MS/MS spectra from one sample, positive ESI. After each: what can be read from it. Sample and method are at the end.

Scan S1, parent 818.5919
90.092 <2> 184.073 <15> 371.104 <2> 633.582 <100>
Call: Fragments are those of a phosphatidylserine. Mass fits PS 38:1, C44H84NO10P, as [M+H]+. tR 21.5 min.
Annotated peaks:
633.582 = C41H77O4+

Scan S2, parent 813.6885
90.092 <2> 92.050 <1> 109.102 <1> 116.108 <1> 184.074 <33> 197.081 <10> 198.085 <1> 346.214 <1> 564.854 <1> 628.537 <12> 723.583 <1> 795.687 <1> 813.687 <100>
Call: [M+H]+ of SM 42:2;O2, C47H93N2O6P (rule-based lipid annotation). tR 21.6 min.
Annotated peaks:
813.687 = C47H94N2O6P+ (precursor)
184.074 = C5H15NO4P+
90.092 = C4H12NO+

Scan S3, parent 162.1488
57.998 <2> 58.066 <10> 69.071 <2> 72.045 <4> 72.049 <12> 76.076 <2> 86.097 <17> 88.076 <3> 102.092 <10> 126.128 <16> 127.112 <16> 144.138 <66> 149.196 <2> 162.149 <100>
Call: Composition C8H20NO2+; not identified further. Estimated probability 0.99. tR 21.6 min.
Annotated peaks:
162.149 = C8H20NO2+ (precursor)
144.138 = C8H18NO+
127.112 = C8H15O+
126.128 = C8H16N+
102.092 = C5H12NO+
88.076 = C4H10NO+
86.097 = C5H12N+
72.045 = C3H6NO+
58.066 = C3H8N+

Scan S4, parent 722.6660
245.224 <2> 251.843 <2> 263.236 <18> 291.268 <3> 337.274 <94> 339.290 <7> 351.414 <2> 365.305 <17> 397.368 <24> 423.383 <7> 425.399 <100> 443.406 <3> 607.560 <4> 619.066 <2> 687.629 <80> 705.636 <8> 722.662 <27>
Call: Head-group and chain ions give diacylglycerol: DG 18:2_24:0, C45H84O5, [M+NH4]+. Double-bond positions are not determined. tR 21.6 min.
Annotated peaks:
722.662 = C45H88NO5+ (precursor)
705.636 = C45H85O5+
687.629 = C45H83O4+
425.399 = C27H53O3+
423.383 = C27H51O3+
397.368 = C25H49O3+
365.305 = C23H41O3+
339.290 = C21H39O3+
337.274 = C21H37O3+
263.236 = C18H31O+

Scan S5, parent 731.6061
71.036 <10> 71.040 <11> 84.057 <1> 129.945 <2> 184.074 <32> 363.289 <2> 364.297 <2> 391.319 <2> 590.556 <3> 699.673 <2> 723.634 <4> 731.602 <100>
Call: SM 36:1;O2, C41H83N2O6P, [M+H]+; sphingomyelin by its class-specific fragments. tR 21.6 min.
Annotated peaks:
731.602 = C41H84N2O6P+ (precursor)
364.297 = C19H43NO3P+
184.074 = C5H15NO4P+

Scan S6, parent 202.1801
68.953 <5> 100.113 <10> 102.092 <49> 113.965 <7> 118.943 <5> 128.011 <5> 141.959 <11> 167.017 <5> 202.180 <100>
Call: Composition C11H24NO2+; not identified further. Estimated probability 0.99. tR 21.6 min.
Annotated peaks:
202.180 = C11H24NO2+ (precursor)
102.092 = C5H12NO+
100.113 = C6H14N+
Possible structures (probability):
Cyclohexyl isovalerate, CC(C)CC(=O)OC1CCCCC1 as [M+NH4]+, p=0.18
4-Hydroxy-1-(2-hydroxyethyl)-2,2,6,6-tetramethylpiperidine, CC1(C)CC(O)CC(C)(C)N1CCO as [M+H]+, p=0.04
2-Hexenyl 2-methylbutyrate, CCCC=CCOC(=O)C(C)CC as [M+NH4]+, p=0.03
something else, p=0.75

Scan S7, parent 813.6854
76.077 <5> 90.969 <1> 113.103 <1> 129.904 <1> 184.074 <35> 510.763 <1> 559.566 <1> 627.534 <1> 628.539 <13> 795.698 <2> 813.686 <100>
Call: Lipid: SM 42:2;O2 (C47H93N2O6P, [M+H]+). Sum composition; the individual chains are not resolved. tR 21.7 min.
Annotated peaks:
813.686 = C47H94N2O6P+ (precursor)
184.074 = C5H15NO4P+
76.077 = C3H10NO+

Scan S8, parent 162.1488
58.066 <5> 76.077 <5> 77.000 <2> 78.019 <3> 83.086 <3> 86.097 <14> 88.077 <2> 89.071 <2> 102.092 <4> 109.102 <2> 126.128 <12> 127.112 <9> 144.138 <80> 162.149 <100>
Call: Composition C8H20NO2+; not identified further. Estimated probability 0.99. tR 21.7 min.
Annotated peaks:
162.149 = C8H20NO2+ (precursor)
144.138 = C8H18NO+
127.112 = C8H15O+
126.128 = C8H16N+
102.092 = C5H12NO+
86.097 = C5H12N+
76.077 = C3H10NO+
58.066 = C3H8N+

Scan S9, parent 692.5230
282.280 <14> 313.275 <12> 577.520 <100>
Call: Composition C37H75NO8P+; not identified further. Class: Glycerophospholipids. Estimated probability 0.97. tR 21.8 min.
Annotated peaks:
313.275 = C19H37O3+
282.280 = C18H36NO+

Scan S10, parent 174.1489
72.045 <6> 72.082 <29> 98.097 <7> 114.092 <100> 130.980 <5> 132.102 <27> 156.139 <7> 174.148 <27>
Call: Likely formula C9H19NO2 ([M+H]+, ion C9H20NO2+). Estimated probability 0.98. tR 21.8 min.
Annotated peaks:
174.148 = C9H20NO2+ (precursor)
156.139 = C9H18NO+
132.102 = C6H14NO2+
114.092 = C6H12NO+
98.097 = C6H12N+
72.082 = C4H10N+
72.045 = C3H6NO+
Possible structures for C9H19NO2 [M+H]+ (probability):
CC(=O)CC(C)NC(C)(C)CO (in silico), p=0.14
something else, p=0.86

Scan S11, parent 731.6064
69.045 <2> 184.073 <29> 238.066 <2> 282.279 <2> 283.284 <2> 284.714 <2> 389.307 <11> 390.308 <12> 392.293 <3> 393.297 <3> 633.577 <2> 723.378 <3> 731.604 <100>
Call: Lipid: SM 36:1;O2 (C41H83N2O6P, [M+H]+). Only the total of carbons and double bonds is known. tR 21.8 min.
Annotated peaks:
731.604 = C41H84N2O6P+ (precursor)
282.279 = C18H36NO+
184.073 = C5H15NO4P+
69.045 = C3H5N2+

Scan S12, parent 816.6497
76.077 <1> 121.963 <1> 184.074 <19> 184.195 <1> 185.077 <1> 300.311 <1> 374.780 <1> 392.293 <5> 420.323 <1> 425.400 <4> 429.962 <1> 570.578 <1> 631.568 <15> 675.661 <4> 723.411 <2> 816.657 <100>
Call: Fragments are those of a phosphatidylcholine. Mass fits PC 38:1, C46H90NO8P, as [M+H]+. tR 21.8 min.
Annotated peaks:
816.657 = C46H91NO8P+ (precursor)
631.568 = C41H75O4+
425.400 = C27H53O3+
184.074 = C5H15NO4P+
121.963 = CHNO4P+
76.077 = C3H10NO+

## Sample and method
Sample origin: Mus musculus
MS platform: Q Exactive
Run details: material: whole brain; genotype: wild type; extract: chloroform lipid extract, 3x diluted
Study: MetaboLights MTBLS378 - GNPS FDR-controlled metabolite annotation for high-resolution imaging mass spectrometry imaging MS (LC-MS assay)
